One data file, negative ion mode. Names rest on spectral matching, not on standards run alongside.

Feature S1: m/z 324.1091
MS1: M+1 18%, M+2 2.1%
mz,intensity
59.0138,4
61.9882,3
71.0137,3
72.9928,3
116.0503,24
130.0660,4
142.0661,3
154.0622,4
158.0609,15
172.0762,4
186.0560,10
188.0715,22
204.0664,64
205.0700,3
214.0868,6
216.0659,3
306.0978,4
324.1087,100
Ion C15H18NO7-, likely [M-H]- of C15H19NO7; structure open. (p = 0.95). tR 5.4 min. Collision energy 30.
Assigned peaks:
- m/z 59.0138 C2H3O2-
- m/z 71.0137 C3H3O2-
- m/z 116.0503 C8H6N-
- m/z 130.0660 C9H8N- (C6H10O7 lost)
- m/z 142.0661 C10H8N- (C5H10O7 lost)
- m/z 158.0609 C10H8NO- (C5H10O6 lost)
- m/z 172.0762 C11H10NO- (C4H8O6 lost)
- m/z 186.0560 C11H8NO2- (C4H10O5 lost)
- m/z 188.0715 C11H10NO2- (C4H8O5 lost)
- m/z 204.0664 C11H10NO3- (C4H8O4 lost)
- m/z 214.0868 C13H12NO2- (C2H6O5 lost)
- m/z 216.0659 C12H10NO3- (C3H8O4 lost)
- m/z 306.0978 C15H16NO6- (H2O lost)
- m/z 324.1087 C15H18NO7- precursor
Structure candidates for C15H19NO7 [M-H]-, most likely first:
- O=C(O)C(O)(Cc1c[nH]c2ccccc12)C(O)C(O)C(O)CO (in silico) 0.12
- none of these 0.88

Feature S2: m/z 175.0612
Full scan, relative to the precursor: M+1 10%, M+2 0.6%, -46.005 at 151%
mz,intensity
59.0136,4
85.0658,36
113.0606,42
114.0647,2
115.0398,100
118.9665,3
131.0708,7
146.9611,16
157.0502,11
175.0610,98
Neutral formula C7H12O5 ([M-H]-); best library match 2-Isopropylmalic acid, SMILES CC(C)C(O)(CC(=O)O)C(=O)O. tR 5.1 min. Collision energy 30.
Assigned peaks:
- m/z 59.0136 C2H3O2- acetate or sugar cross-ring ion
- m/z 85.0658 C5H9O- (C2H2O4 lost)
- m/z 113.0606 C6H9O2- (CH2O3 lost)
- m/z 115.0398 C5H7O3- from *C(O)(C(=O)O)C(C)C
- m/z 131.0708 C6H11O3- (CO2 lost)
- m/z 157.0502 C7H9O4- (H2O lost)
- m/z 175.0610 C7H11O5- precursor

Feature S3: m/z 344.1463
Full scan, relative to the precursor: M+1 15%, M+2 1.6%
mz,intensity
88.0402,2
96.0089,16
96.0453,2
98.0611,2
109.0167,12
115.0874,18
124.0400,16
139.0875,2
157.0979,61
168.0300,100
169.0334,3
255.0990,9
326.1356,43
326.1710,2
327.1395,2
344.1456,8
Tentative composition C14H22N3O7-. (p = 0.82). tR 4.9 min. Collision energy 30.
Assigned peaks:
- m/z 96.0089 C4H2NO2-
- m/z 109.0167 C5H3NO2-•
- m/z 115.0874 C5H11N2O-
- m/z 124.0400 C6H6NO2-
- m/z 157.0979 C7H13N2O2- (C7H9NO5 lost)
- m/z 168.0300 C7H6NO4- (C7H16N2O3 lost)
- m/z 255.0990 C11H15N2O5- (C3H7NO2 lost)
- m/z 326.1356 C14H20N3O6- (H2O lost)
- m/z 344.1456 C14H22N3O7- precursor

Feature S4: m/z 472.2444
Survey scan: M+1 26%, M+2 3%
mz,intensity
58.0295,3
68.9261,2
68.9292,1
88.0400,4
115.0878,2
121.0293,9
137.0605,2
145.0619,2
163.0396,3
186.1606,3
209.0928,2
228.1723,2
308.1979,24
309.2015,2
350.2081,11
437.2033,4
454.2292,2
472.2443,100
Composition C25H34N3O6-; not identified further. Class: Phenols. (p = 1.00). tR 5.4 min. Collision energy 30.
Assigned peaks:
- m/z 58.0295 C2H4NO-
- m/z 88.0400 C3H6NO2-
- m/z 115.0878 C5H11N2O-
- m/z 121.0293 C7H5O2-
- m/z 137.0605 C8H9O2-
- m/z 145.0619 C5H9N2O3-
- m/z 163.0396 C9H7O3-
- m/z 186.1606 C9H20N3O-
- m/z 209.0928 C10H13N2O3-
- m/z 228.1723 C11H22N3O2-
- m/z 308.1979 C16H26N3O3- (C9H8O3 lost)
- m/z 350.2081 C18H28N3O4- (C7H6O2 lost)
- m/z 472.2443 C25H34N3O6- precursor

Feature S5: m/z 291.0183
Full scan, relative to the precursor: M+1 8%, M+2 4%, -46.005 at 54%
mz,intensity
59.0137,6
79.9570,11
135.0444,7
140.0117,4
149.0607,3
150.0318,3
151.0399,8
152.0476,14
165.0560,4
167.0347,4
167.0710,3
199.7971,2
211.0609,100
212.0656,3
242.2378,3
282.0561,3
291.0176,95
Composition C10H11O8S-; not identified further. (p = 1.00). tR 5.3 min. Collision energy 30.
Assigned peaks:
- m/z 59.0137 C2H3O2-
- m/z 135.0444 C8H7O2- (C2H4O6S lost)
- m/z 151.0399 C8H7O3- (C2H4O5S lost)
- m/z 152.0476 C8H8O3-•
- m/z 167.0347 C8H7O4- (C2H4O4S lost)
- m/z 211.0609 C10H11O5- (SO3 lost)
- m/z 291.0176 C10H11O8S- precursor

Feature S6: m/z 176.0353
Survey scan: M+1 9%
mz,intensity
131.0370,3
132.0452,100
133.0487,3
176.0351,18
Ion C9H6NO3-, likely [M-H]- of C9H7NO3; structure open. (p = 0.93). tR 4.9 min. Collision energy 30.
Assigned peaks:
- m/z 132.0452 C8H6NO- (CO2 lost)
- m/z 176.0351 C9H6NO3- precursor

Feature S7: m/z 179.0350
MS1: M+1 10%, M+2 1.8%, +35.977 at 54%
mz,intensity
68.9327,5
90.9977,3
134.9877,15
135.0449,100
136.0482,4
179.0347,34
Ion C9H7O4-, likely [M-H]- of C9H8O4; structure open. (p = 0.99). tR 5.6 min. Collision energy 30.
Assigned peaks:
- m/z 135.0449 C8H7O2- (CO2 lost)
- m/z 179.0347 C9H7O4- precursor

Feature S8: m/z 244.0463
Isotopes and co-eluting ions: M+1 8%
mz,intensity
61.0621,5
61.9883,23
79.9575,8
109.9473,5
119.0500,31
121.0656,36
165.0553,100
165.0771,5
The ion is best explained as C9H10NO7-. tR 5.4 min. Collision energy 30.
Assigned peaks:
- m/z 119.0500 C8H7O- (CH3NO6 lost)

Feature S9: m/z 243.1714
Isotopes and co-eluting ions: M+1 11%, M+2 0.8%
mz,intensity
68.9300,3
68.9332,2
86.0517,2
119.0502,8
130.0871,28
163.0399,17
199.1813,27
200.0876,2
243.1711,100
Ion C12H23N2O3-, likely [M-H]- of C12H24N2O3; structure open. (p = 0.95). tR 5.3 min. Collision energy 30.
Assigned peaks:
- m/z 119.0502 C8H7O- (C4H16N2O2 lost)
- m/z 130.0871 C6H12NO2- (C6H11NO lost)
- m/z 199.1813 C11H23N2O- (CO2 lost)
- m/z 243.1711 C12H23N2O3- precursor
Structure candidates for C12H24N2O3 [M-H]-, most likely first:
- H-Leu-Ile-OH, CCC(C)C(NC(=O)C(N)CC(C)C)C(=O)O 0.10
- Isoleucylisoleucine, CCC(C)C(N)C(=O)NC(C(=O)O)C(C)CC 0.06
- H-Ile-Leu-OH, CCC(C)C(N)C(=O)NC(CC(C)C)C(=O)O 0.05
- Leucylleucine, CC(C)CC(N)C(=O)NC(CC(C)C)C(=O)O 0.04
- none of these 0.75

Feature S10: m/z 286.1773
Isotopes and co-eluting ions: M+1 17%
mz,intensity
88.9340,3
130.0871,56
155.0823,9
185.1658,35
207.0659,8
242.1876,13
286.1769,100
Ion C13H24N3O4-, likely [M-H]- of C13H25N3O4; structure open. (p = 0.97). tR 5.5 min. Collision energy 30.
Assigned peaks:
- m/z 130.0871 C6H12NO2- (C7H12N2O2 lost)
- m/z 155.0823 C7H11N2O2- (C6H13NO2 lost)
- m/z 185.1658 C10H21N2O- (C3H3NO3 lost)
- m/z 242.1876 C12H24N3O2- (CO2 lost)
- m/z 286.1769 C13H24N3O4- precursor
Structure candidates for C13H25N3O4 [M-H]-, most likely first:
- Gly-Val-Leu, CC(C)CC(NC(=O)C(NC(=O)CN)C(C)C)C(=O)O 0.05
- Gly-Val-Ile, CCC(C)C(NC(=O)C(NC(=O)CN)C(C)C)C(=O)O 0.05
- none of these 0.90

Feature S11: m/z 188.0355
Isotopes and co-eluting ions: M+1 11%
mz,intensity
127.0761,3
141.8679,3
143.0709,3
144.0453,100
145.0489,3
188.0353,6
Ion C10H6NO3-, likely [M-H]- of C10H7NO3; structure open. (p = 0.99). tR 4.9 min. Collision energy 30.
Assigned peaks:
- m/z 144.0453 C9H6NO- (CO2 lost)
- m/z 188.0353 C10H6NO3- precursor
Structure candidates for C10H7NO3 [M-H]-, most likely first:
- Kynurenic acid, O=C(O)c1cc(=O)c2ccccc2[nH]1 0.17
- none of these 0.83

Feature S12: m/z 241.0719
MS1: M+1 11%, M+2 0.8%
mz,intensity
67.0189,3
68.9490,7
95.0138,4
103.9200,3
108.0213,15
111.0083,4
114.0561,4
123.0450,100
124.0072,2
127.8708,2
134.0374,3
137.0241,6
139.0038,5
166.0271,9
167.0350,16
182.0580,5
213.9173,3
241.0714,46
Composition C11H13O6-; not identified further. (p = 1.00). tR 4.8 min. Collision energy 30.
Assigned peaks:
- m/z 108.0213 C6H4O2-•
- m/z 123.0450 C7H7O2- (C4H6O4 lost)
- m/z 137.0241 C7H5O3- (C4H8O3 lost)
- m/z 167.0350 C8H7O4- (C3H6O2 lost)
- m/z 241.0714 C11H13O6- precursor

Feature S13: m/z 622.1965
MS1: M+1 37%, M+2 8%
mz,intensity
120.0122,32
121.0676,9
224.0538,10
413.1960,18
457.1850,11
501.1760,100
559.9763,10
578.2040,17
Unassigned. tR 5.0 min. Collision energy 30.

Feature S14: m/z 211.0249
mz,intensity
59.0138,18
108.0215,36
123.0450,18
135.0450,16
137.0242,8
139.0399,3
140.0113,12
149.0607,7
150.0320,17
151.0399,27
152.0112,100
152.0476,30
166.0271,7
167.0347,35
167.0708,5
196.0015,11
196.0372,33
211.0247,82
Composition C9H7O6-; not identified further. (p = 1.00). tR 5.7 min. Collision energy 30.
Assigned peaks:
- m/z 59.0138 C2H3O2- (C7H4O4 lost)
- m/z 108.0215 C6H4O2-•
- m/z 123.0450 C7H7O2- (C2O4 lost)
- m/z 137.0242 C7H5O3- (C2H2O3 lost)
- m/z 140.0113 C6H4O4-•
- m/z 150.0320 C8H6O3-•
- m/z 152.0112 C7H4O4-•
- m/z 167.0347 C8H7O4- (CO2 lost)
- m/z 211.0247 C9H7O6- precursor

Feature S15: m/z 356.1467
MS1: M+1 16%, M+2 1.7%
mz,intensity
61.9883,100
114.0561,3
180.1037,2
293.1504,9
The ion is best explained as C15H22N3O7-. tR 5.2 min. Collision energy 30.

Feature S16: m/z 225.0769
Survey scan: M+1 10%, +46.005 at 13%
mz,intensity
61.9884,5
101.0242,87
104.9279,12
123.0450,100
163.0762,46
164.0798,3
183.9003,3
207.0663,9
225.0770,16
Composition C11H13O5-; not identified further. (p = 1.00). tR 5.0 min. Collision energy 30.
Assigned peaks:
- m/z 101.0242 C4H5O3- (C7H8O2 lost)
- m/z 123.0450 C7H7O2- (C4H6O3 lost)
- m/z 163.0762 C10H11O2- (CH2O3 lost)
- m/z 207.0663 C11H11O4- (H2O lost)
- m/z 225.0770 C11H13O5- precursor

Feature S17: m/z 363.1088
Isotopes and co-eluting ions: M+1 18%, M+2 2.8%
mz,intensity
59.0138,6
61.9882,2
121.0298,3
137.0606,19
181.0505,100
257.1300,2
Composition C18H19O8-; not identified further. Class: Phenylpropanoic acids. (p = 0.97). tR 5.4 min. Collision energy 30.
Assigned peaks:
- m/z 59.0138 C2H3O2-
- m/z 137.0606 C8H9O2-
- m/z 181.0505 C9H9O4- (C9H10O4 lost)

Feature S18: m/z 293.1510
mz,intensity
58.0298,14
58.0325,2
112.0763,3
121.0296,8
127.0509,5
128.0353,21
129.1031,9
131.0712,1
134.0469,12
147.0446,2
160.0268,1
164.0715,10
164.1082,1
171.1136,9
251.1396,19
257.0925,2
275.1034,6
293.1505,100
Ion C15H21N2O4-, likely [M-H]- of C15H22N2O4; structure open. (p = 0.94). tR 5.2 min. Collision energy 30.
Assigned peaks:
- m/z 58.0298 C2H4NO-
- m/z 112.0763 C6H10NO- (C9H11NO3 lost)
- m/z 121.0296 C7H5O2- (C8H16N2O2 lost)
- m/z 127.0509 C5H7N2O2- (C10H14O2 lost)
- m/z 128.0353 C5H6NO3- (C10H15NO lost)
- m/z 129.1031 C6H13N2O- (C9H8O3 lost)
- m/z 131.0712 C6H11O3- (C9H10N2O lost)
- m/z 147.0446 C9H7O2- (C6H14N2O2 lost)
- m/z 164.0715 C9H10NO2- (C6H11NO2 lost)
- m/z 164.1082 C10H14NO- (C5H7NO3 lost)
- m/z 171.1136 C8H15N2O2- (C7H6O2 lost)
- m/z 251.1396 C13H19N2O3- (C2H2O lost)
- m/z 293.1505 C15H21N2O4- precursor
Structure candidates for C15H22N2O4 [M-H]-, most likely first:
- CC(=O)NCCCCNC(=O)CCc1ccc(O)c(O)c1 (in silico) 0.15
- none of these 0.85

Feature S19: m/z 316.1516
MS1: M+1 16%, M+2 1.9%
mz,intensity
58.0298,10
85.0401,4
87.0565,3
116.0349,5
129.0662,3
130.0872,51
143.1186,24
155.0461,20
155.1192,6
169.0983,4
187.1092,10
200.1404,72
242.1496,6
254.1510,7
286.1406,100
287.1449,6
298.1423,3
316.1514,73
Ion C13H22N3O6-, likely [M-H]- of C13H23N3O6; structure open. (p = 0.99). tR 5.2 min. Collision energy 30.
Assigned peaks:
- m/z 58.0298 C2H4NO-
- m/z 116.0349 C4H6NO3-
- m/z 130.0872 C6H12NO2- (C7H10N2O4 lost)
- m/z 143.1186 C7H15N2O- (C6H7NO5 lost)
- m/z 155.0461 C6H7N2O3- (C7H15NO3 lost)
- m/z 155.1192 C8H15N2O- (C5H7NO5 lost)
- m/z 169.0983 C8H13N2O2- (C5H9NO4 lost)
- m/z 187.1092 C8H15N2O3- (C5H7NO3 lost)
- m/z 200.1404 C9H18N3O2- (C4H4O4 lost)
- m/z 254.1510 C12H20N3O3- (CH2O3 lost)
- m/z 286.1406 C12H20N3O5- (CH2O lost)
- m/z 316.1514 C13H22N3O6- precursor

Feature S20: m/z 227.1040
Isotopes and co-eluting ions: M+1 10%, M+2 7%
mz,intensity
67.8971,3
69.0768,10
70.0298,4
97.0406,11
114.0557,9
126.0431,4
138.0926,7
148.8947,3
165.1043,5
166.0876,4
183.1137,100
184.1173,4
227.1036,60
Ion C10H15N2O4-, likely [M-H]- of C10H16N2O4; structure open. (p = 0.97). tR 4.9 min. Collision energy 30.
Assigned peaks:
- m/z 97.0406 C4H5N2O- (C6H10O3 lost)
- m/z 114.0557 C5H8NO2- (C5H7NO2 lost)
- m/z 138.0926 C8H12NO- (C2H3NO3 lost)
- m/z 183.1137 C9H15N2O2- (CO2 lost)
- m/z 227.1036 C10H15N2O4- precursor
Structure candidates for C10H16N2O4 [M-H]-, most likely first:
- CC(C)CC1NC(=O)C(CC(=O)O)NC1=O 0.14
- 2-(5-butan-2-yl-3,6-dioxopiperazin-2-yl)acetic acid, CCC(C)C1NC(=O)C(CC(=O)O)NC1=O (in silico) 0.08
- none of these 0.78

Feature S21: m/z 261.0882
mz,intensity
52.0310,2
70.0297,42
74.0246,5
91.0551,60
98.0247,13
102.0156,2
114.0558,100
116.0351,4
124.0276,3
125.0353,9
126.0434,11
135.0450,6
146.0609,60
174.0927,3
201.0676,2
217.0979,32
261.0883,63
Composition C13H13N2O4-; not identified further. (p = 1.00). tR 5.5 min. Collision energy 30.
Assigned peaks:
- m/z 70.0297 C3H4NO- (C10H9NO3 lost)
- m/z 74.0246 C2H4NO2- (C11H9NO2 lost)
- m/z 91.0551 C7H7- (C6H6N2O4 lost)
- m/z 98.0247 C4H4NO2- (C9H9NO2 lost)
- m/z 114.0558 C5H8NO2- (C8H5NO2 lost)
- m/z 116.0351 C4H6NO3- (C9H7NO lost)
- m/z 125.0353 C5H5N2O2- (C8H8O2 lost)
- m/z 126.0434 C5H6N2O2-•
- m/z 135.0450 C8H7O2- (C5H6N2O2 lost)
- m/z 146.0609 C9H8NO- (C4H5NO3 lost)
- m/z 217.0979 C12H13N2O2- (CO2 lost)
- m/z 261.0883 C13H13N2O4- precursor

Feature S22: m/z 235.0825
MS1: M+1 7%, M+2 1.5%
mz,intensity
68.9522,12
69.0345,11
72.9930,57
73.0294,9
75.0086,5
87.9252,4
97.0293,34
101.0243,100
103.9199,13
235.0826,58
Ion C9H15O7-, likely [M-H]- of C9H16O7; structure open. (p = 0.85). tR 5.2 min. Collision energy 30.
Assigned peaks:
- m/z 69.0345 C4H5O- (C5H10O6 lost)
- m/z 72.9930 C2HO3- (C7H14O4 lost)
- m/z 73.0294 C3H5O2- (C6H10O5 lost)
- m/z 75.0086 C2H3O3- (C7H12O4 lost)
- m/z 97.0293 C5H5O2- (C4H10O5 lost)
- m/z 101.0243 C4H5O3- (C5H10O4 lost)
- m/z 235.0826 C9H15O7- precursor

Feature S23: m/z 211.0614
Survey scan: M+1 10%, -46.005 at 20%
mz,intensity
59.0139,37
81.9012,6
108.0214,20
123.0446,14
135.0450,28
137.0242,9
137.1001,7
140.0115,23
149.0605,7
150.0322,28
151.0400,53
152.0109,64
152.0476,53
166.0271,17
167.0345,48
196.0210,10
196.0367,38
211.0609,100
Composition C10H11O5-; not identified further. Class: Phenylpropanoic acids. (p = 1.00). tR 5.6 min. Collision energy 30.
Assigned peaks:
- m/z 59.0139 C2H3O2- (C8H8O3 lost)
- m/z 108.0214 C6H4O2-•
- m/z 123.0446 C7H7O2- (C3H4O3 lost)
- m/z 135.0450 C8H7O2- (C2H4O3 lost)
- m/z 137.0242 C7H5O3- (C3H6O2 lost)
- m/z 140.0115 C6H4O4-•
- m/z 149.0605 C9H9O2- (CH2O3 lost)
- m/z 150.0322 C8H6O3-•
- m/z 151.0400 C8H7O3- (C2H4O2 lost)
- m/z 152.0109 C7H4O4-•
- m/z 152.0476 C8H8O3-•
- m/z 166.0271 C8H6O4-•
- m/z 167.0345 C8H7O4- (C2H4O lost)
- m/z 196.0367 C9H8O5-•
- m/z 211.0609 C10H11O5- precursor

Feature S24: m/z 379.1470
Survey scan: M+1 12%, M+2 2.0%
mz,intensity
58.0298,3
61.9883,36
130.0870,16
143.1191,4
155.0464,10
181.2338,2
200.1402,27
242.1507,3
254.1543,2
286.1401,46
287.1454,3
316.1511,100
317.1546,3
Formula only (level 4): ion C13H23N4O9-; adduct uncertain. tR 5.3 min. Collision energy 30.
Assigned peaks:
- m/z 130.0870 C6H12NO2-
- m/z 143.1191 C7H15N2O-
- m/z 155.0464 C6H7N2O3-
- m/z 200.1402 C9H18N3O2- (C4H5NO7 lost)
- m/z 286.1401 C12H20N3O5- (CH3NO4 lost)

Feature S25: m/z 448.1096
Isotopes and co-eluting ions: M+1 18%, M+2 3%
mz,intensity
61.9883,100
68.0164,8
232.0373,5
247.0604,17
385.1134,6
The ion is best explained as C17H22NO13-. tR 5.0 min. Collision energy 30.
Assigned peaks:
- m/z 247.0604 C13H11O5-

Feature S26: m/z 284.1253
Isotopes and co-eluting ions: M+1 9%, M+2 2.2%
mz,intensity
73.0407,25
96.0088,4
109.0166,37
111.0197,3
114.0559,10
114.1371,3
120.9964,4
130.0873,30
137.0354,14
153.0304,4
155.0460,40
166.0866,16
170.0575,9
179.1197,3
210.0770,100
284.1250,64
Tentative composition C12H18N3O5-. (p = 0.51). tR 5.1 min. Collision energy 30.
Assigned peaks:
- m/z 73.0407 C2H5N2O-
- m/z 109.0166 C5H3NO2-•
- m/z 114.0559 C5H8NO2- (C7H10N2O3 lost)
- m/z 130.0873 C6H12NO2- (C6H6N2O3 lost)
- m/z 137.0354 C6H5N2O2- (C6H13NO3 lost)
- m/z 153.0304 C6H5N2O3- (C6H13NO2 lost)
- m/z 155.0460 C6H7N2O3- (C6H11NO2 lost)
- m/z 166.0866 C9H12NO2- (C3H6N2O3 lost)
- m/z 170.0575 C6H8N3O3- (C6H10O2 lost)
- m/z 210.0770 C10H12NO4- (C2H6N2O lost)
- m/z 284.1250 C12H18N3O5- precursor

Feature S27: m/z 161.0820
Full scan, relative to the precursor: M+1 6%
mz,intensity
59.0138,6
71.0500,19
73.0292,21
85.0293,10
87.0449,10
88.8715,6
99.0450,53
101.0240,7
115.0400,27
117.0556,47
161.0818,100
Composition C7H13O4-; not identified further. (p = 1.00). tR 5.1 min. Collision energy 30.
Assigned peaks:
- m/z 59.0138 C2H3O2- (C5H10O2 lost)
- m/z 71.0500 C4H7O- (C3H6O3 lost)
- m/z 73.0292 C3H5O2- (C4H8O2 lost)
- m/z 85.0293 C4H5O2- (C3H8O2 lost)
- m/z 87.0449 C4H7O2- (C3H6O2 lost)
- m/z 99.0450 C5H7O2- (C2H6O2 lost)
- m/z 101.0240 C4H5O3- (C3H8O lost)
- m/z 115.0400 C5H7O3- (C2H6O lost)
- m/z 117.0556 C5H9O3- (C2H4O lost)
- m/z 161.0818 C7H13O4- precursor

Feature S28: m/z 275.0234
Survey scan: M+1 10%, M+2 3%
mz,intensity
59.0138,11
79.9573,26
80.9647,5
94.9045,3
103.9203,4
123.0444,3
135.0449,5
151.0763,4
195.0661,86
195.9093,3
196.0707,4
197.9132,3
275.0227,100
Putatively Dihydro-ferulic acid sulfate (C10H12O7S, [M-H]-): COc1cc(CCC(=O)O)ccc1OS(=O)(=O)O. tR 5.3 min. Collision energy 30.
Assigned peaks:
- m/z 59.0138 C2H3O2- acetate or sugar cross-ring ion
- m/z 80.9647 HO3S- (C10H10O4 lost)
- m/z 123.0444 C7H7O2- (C3H4O5S lost)
- m/z 135.0449 C8H7O2- (C2H4O5S lost)
- m/z 151.0763 C9H11O2- (CO5S lost)
- m/z 195.0661 C10H11O4- from *Oc1ccc(CCC(=O)O)cc1OC
- m/z 275.0227 C10H11O7S- precursor

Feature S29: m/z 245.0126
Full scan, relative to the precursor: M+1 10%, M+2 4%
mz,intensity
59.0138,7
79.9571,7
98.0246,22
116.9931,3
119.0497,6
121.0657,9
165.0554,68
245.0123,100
Ion C9H9O6S-, likely [M-H]- of C9H10O6S; structure open. (p = 0.96). tR 5.1 min. Collision energy 30.
Assigned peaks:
- m/z 59.0138 C2H3O2- (C7H6O4S lost)
- m/z 119.0497 C8H7O- (CH2O5S lost)
- m/z 121.0657 C8H9O- (CO5S lost)
- m/z 165.0554 C9H9O3- (SO3 lost)
- m/z 245.0123 C9H9O6S- precursor
Structure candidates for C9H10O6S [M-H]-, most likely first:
- 2-[4-(sulfooxy)phenyl]propanoic acid, CC(C(=O)O)c1ccc(OS(=O)(=O)O)cc1 0.13
- 3-[4-(sulfooxy)phenyl]propanoic acid, O=C(O)CCc1ccc(OS(=O)(=O)O)cc1 0.12
- 3-(3-Hydroxyphenyl)propionic acid sulfate, O=C(O)CCc1cccc(OS(=O)(=O)O)c1 0.11
- none of these 0.64

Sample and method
Acquired on: Thermo Scientific Q Exactive Plus
Repository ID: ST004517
